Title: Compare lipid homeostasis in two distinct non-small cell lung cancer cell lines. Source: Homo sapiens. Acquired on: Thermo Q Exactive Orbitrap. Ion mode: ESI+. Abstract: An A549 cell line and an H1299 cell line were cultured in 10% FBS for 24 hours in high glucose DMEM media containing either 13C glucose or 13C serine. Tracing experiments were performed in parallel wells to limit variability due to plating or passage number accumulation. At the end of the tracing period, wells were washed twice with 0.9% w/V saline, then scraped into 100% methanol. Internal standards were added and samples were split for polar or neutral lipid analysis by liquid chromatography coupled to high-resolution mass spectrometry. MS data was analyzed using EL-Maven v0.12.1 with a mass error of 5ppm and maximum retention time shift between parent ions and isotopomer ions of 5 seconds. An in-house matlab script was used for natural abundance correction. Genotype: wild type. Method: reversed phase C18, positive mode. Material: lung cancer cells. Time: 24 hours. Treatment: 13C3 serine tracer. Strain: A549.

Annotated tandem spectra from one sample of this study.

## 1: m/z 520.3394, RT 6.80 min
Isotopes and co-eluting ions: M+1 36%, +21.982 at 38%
strong (>30%): 104.1069 [C5H14NO+] 184.0732 [C5H15NO4P+]
medium (5-30%): 86.0964 [C5H12N+] 502.3289 [C26H49NO6P+ (loss of H2O)] 520.3357 [C26H51NO7P+ precursor]
weak (<5%): 174.1515 231.8289 338.1745
Call: lysophosphatidylcholine; LPC 18:2; C26H50NO7P; [M+H]+. The chain is known only by its carbons and double bonds.

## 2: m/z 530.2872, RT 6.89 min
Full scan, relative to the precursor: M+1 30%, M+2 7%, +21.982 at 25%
strong (>30%): 57.0337 [C3H5O+] 103.0388 [C4H7O3+] 389.2700
medium (5-30%): 57.0699 [C4H9+] 67.0542 [C5H7+] 69.0699 [C5H9+] 79.0540 [C6H7+] 81.0698 [C6H9+] 91.0541 [C7H7+] 91.9919 93.0696 [C7H9+] 95.0855 [C7H11+] 104.1073 [C5H14NO+] 105.0695 [C8H9+] 109.1008 [C8H13+] 117.0700 [C9H9+] 119.0853 [C9H11+] 121.1008 [C9H13+] 131.0860 [C10H11+] 133.1008 [C10H13+] 135.1168 [C10H15+] 147.1166 [C11H15+] 157.0495 [C7H9O4+] 157.1010 [C12H13+] 203.1792 [C15H23+] 269.2258 [C20H29+] 330.2776 [C22H36NO+] 470.8774
Call: Tentative composition C26H45NO8P+.

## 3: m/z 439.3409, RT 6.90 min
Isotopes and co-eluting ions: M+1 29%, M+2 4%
strong (>30%): 57.0700 [C4H9+] 71.0491 [C4H7O+] 71.0855 [C5H11+] 99.0440 [C5H7O2+] 439.3405 [C26H47O5+ precursor]
medium (5-30%): 53.0024 [C3HO+] 67.0543 [C5H7+] 69.0698 [C5H9+] 81.0696 [C6H9+] 82.8875 83.0853 [C6H11+] 85.1011 [C6H13+] 91.0781 95.0854 [C7H11+] 97.1010 [C7H13+] 109.1010 [C8H13+] 273.1494 311.1617 314.8798 325.9014 357.1471 395.3138 [C24H43O4+ (loss of C2H4O)]
Call: Ion formula C26H47O5+; adduct and structure open.

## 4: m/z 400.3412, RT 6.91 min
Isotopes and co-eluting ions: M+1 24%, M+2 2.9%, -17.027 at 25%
strong (>30%): 85.0283 [C4H5O2+] 400.3420 [C23H46NO4+ precursor]
medium (5-30%): 60.0808 [C3H10N+] 341.2662
weak (<5%): 71.0857
Call: Level 3: CAR 16:0 | C23H45NO4 | [M+H]+. Branching and the place of the chain on the backbone are not determined.

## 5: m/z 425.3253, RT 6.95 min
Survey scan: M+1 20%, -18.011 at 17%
strong (>30%): 71.0852 [C5H11+] 85.0279 [C4H5O2+] 85.1012 [C6H13+] 425.3246 [C25H45O5+ precursor]
medium (5-30%): 57.0700 [C4H9+] 81.0697 [C6H9+] 83.0852 [C6H11+] 89.0598 95.0854 [C7H11+] 109.1009 [C8H13+] 131.1671 164.9205 232.8278 355.1052 355.9399
Call: Tentative composition C25H45O5+.

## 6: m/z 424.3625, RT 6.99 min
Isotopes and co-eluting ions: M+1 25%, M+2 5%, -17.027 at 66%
strong (>30%): 89.0596 133.0856
medium (5-30%): 57.0700 [C4H9+] 71.0856 [C5H11+] 85.1011 [C6H13+] 177.1126 239.1491 [C10H23O6+] 407.3341
weak (<5%): 56.0499 73.0646 [C4H9O+] 169.1947 [C12H25+] 241.0952 257.2462 355.1109
Call: [M+NH4]+ of C22H46O6: Laureth-5, CCCCCCCCCCCCOCCOCCOCCOCCOCCO, or an isomer much like it. Class: Organooxygen compounds.
Chance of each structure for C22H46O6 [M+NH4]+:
- 43% Laureth-5, CCCCCCCCCCCCOCCOCCOCCOCCOCCO
- 7% CCCCCC(C)CCCCCOCCOCCOCCOCCOCCO
- 6% CCCCCCCCC(C)CCOCCOCCOCCOCCOCCO
- 3% CCCCCCC(C)CCCCOCCOCCOCCOCCOCCO
- 41% other

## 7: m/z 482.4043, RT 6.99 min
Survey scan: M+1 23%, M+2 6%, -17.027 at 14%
strong (>30%): 57.0700 [C4H9+] 89.0595 133.0852
medium (5-30%): 71.0853 [C5H11+] 85.1009 [C6H13+] 88.9842 146.1203 177.1119 183.9714 283.1751 [C12H27O7+]
Call: Ion C25H56NO7+, likely [M+NH4]+ of C25H52O7; structure open.
Chance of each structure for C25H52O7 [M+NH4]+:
- 30% CCCCCCCCCCCCCOCCOCCOCCOCCOCCOCCO
- 11% CC(C)CCCCCCCCCCOCCOCCOCCOCCOCCOCCO
- 59% other

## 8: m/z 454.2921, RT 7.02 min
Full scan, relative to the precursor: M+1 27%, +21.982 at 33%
strong (>30%): 313.2731 [C19H37O3+]
medium (5-30%): 57.0336 [C3H5O+] 57.0700 [C4H9+] 67.0543 [C5H7+] 71.0854 [C5H11+] 81.0696 [C6H9+] 83.0854 [C6H11+] 85.1010 [C6H13+] 95.0852 [C7H11+] 109.1007 [C8H13+] 257.2459 377.0412
weak (<5%): 174.0134 271.9423 345.4051
Call: lysophosphatidylethanolamine; LPE 16:0; C21H44NO7P; [M+H]+. Branching and the place of the chain on the backbone are not determined.

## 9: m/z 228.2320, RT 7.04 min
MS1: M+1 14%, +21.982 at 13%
strong (>30%): 228.2318 [C14H30NO+ precursor]
medium (5-30%): 88.0755 [C4H10NO+]
weak (<5%): 57.0700 [C4H9+] 60.0155 60.0444 [C2H6NO+] 71.0854 [C5H11+] 85.1011 [C6H13+] 98.0230 102.0910 [C5H12NO+] 168.9636 225.9096
Call: Ion C14H30NO+, likely [M+H]+ of C14H29NO; structure open.
Chance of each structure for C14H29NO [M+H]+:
- 21% N-dodecylacetamide, CCCCCCCCCCCCNC(C)=O
- 5% Tetradecanamide, CCCCCCCCCCCCCC(N)=O
- 74% other

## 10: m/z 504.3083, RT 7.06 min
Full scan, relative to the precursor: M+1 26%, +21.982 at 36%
strong (>30%): 363.2876 [C23H39O3+]
medium (5-30%): 67.0541 [C5H7+] 75.0789 81.0699 [C6H9+] 93.0699 [C7H9+] 95.0854 [C7H11+] 107.0855 [C8H11+] 119.0854 [C9H11+] 121.1003 [C9H13+] 123.1163 [C9H15+] 130.8978
weak (<5%): 55.0776 58.0468
Call: LPE 20:3, C25H46NO7P, [M+H]+; lysophosphatidylethanolamine by its class-specific fragments.

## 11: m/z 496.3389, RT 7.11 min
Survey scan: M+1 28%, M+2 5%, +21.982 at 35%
strong (>30%): 104.1068 [C5H14NO+] 184.0731 [C5H15NO4P+]
medium (5-30%): 86.0962 [C5H12N+] 478.3281 [C24H49NO6P+ (loss of H2O)] 496.3389 [C24H51NO7P+ precursor]
weak (<5%): 60.0810 124.9995 [C2H6O4P+] 313.2726
Call: Lipid: LPC 16:0 (C24H50NO7P, [M+H]+). The spectrum gives chain length, not branching or attachment site.

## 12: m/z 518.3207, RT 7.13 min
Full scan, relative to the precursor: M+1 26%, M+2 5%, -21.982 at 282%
strong (>30%): 104.1068 [C5H14NO+] 459.2471 [C21H41NaO7P+ (loss of C3H9N)]
medium (5-30%): 86.0963 [C5H12N+] 146.9815 [C2H5NaO4P+] 313.2728 [C19H37O3+] 518.3218 [C24H50NNaO7P+ precursor]
weak (<5%): 415.2203 [C19H37NaO6P+]
Call: LPC 16:0, C24H50NO7P, [M+Na]+ (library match).

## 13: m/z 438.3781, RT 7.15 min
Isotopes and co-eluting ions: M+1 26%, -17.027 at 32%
strong (>30%): 57.0699 [C4H9+] 71.0854 [C5H11+] 89.0596 133.0857
medium (5-30%): 53.9023 83.0754 85.1009 [C6H13+] 91.9970
Call: Ion formula C23H52NO6+; adduct and structure open.

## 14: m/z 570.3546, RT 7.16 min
strong (>30%): 104.1066 [C5H14NO+] 184.0733 [C5H15NO4P+]
medium (5-30%): 57.0701 62.9045 77.0624 86.0962 [C5H12N+] 89.0596 100.0607 133.0856 301.0498
Call: Level 3: C30H52NO7P | [M+H]+ | LPC 22:5 or isomer. Double-bond position and branching are not determined.

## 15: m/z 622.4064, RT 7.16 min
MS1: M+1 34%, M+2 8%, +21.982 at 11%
strong (>30%): 184.0732 [C5H15NO4P+]
medium (5-30%): 86.0962 [C5H12N+] 437.2012
weak (<5%): 124.9996 [C2H6O4P+] 342.1211 545.3982
Call: Ion C31H61NO9P+, likely [M]+ of C31H61NO9P; structure open. Class: Glycerophospholipids.

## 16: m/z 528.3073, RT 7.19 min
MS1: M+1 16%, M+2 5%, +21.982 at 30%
strong (>30%): 387.2873 [C25H39O3+]
medium (5-30%): 67.0542 [C5H7+] 79.0540 [C6H7+] 81.0698 [C6H9+] 91.0545 [C7H7+] 93.0696 [C7H9+] 95.0859 [C7H11+] 105.0700 [C8H9+] 107.0855 [C8H11+] 119.0852 [C9H11+] 145.1003 [C11H13+] 160.0671 184.0732 [C5H15NO4P+] 226.1589 [C16H20N+] 267.7425 285.0451 349.8722 386.9871
Call: Ion formula C27H47NO7P+; adduct and structure open.

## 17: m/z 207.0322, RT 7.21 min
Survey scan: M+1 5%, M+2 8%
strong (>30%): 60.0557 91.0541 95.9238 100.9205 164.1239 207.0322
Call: Unknown.

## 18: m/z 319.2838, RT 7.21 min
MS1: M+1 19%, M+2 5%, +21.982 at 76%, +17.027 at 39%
strong (>30%): 57.0700 [C4H9+] 71.0854 [C5H11+] 89.0595
medium (5-30%): 85.1011 [C6H13+] 98.9841 133.0858 151.0963 [C6H15O4+]
weak (<5%): 69.0698 95.0860 107.0697 [C4H11O3+]
Call: Neutral formula C18H38O4 ([M+H]+); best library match Triethylene Glycol Monododecyl Ether, SMILES C(C)CCCCCCCCCCOCCOCCOCCO. Chain, branch and double-bond positions are not determined.

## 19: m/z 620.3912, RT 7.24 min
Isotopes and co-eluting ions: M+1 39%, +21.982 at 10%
strong (>30%): 184.0732 [C5H15NO4P+]
medium (5-30%): 86.0963 [C5H12N+]
weak (<5%): 124.9997 483.4041
Call: Ion formula C31H59NO9P+; adduct and structure open.

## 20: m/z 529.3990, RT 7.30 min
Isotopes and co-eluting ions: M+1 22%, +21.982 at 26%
strong (>30%): 104.1068 [C5H14NO+] 184.0732 [C9H12O4+•]
medium (5-30%): 86.0963 [C5H12N+] 511.3860 529.3971 [C32H53N2O4+ precursor]
Call: Level 4: C32H53N2O4+.

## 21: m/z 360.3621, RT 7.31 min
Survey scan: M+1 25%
strong (>30%): 91.0541 [C7H7+] 268.2993 [C18H38N+ (loss of C7H8)] 360.3614 [C25H46N+ precursor]
medium (5-30%): 58.0653 [C3H8N+]
Call: [M]+ of C25H46N: Cetalkonium, CCCCCCCCCCCCCCCC[N+](C)(C)Cc1ccccc1, or an isomer much like it.
Chance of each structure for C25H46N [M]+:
- 97% Cetalkonium, CCCCCCCCCCCCCCCC[N+](C)(C)Cc1ccccc1
- 3% other

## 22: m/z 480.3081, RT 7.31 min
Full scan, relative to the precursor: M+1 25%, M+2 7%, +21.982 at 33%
strong (>30%): 339.2882 [C21H39O3+]
medium (5-30%): 69.0696 [C5H9+] 81.0698 [C6H9+] 83.0853 [C6H11+] 95.0853 [C7H11+] 97.1010 [C7H13+] 109.1010 [C8H13+] 121.1009 [C9H13+] 135.1167 [C10H15+]
weak (<5%): 57.0335 [C3H5O+] 57.0699 [C4H9+] 67.0541 [C5H7+] 71.0853 111.1165 149.1323 265.2521 308.2942
Call: Fragments are those of a lysophosphatidylethanolamine. Mass fits LPE 18:1, C23H46NO7P, as [M+H]+. Double-bond position and branching are not determined.
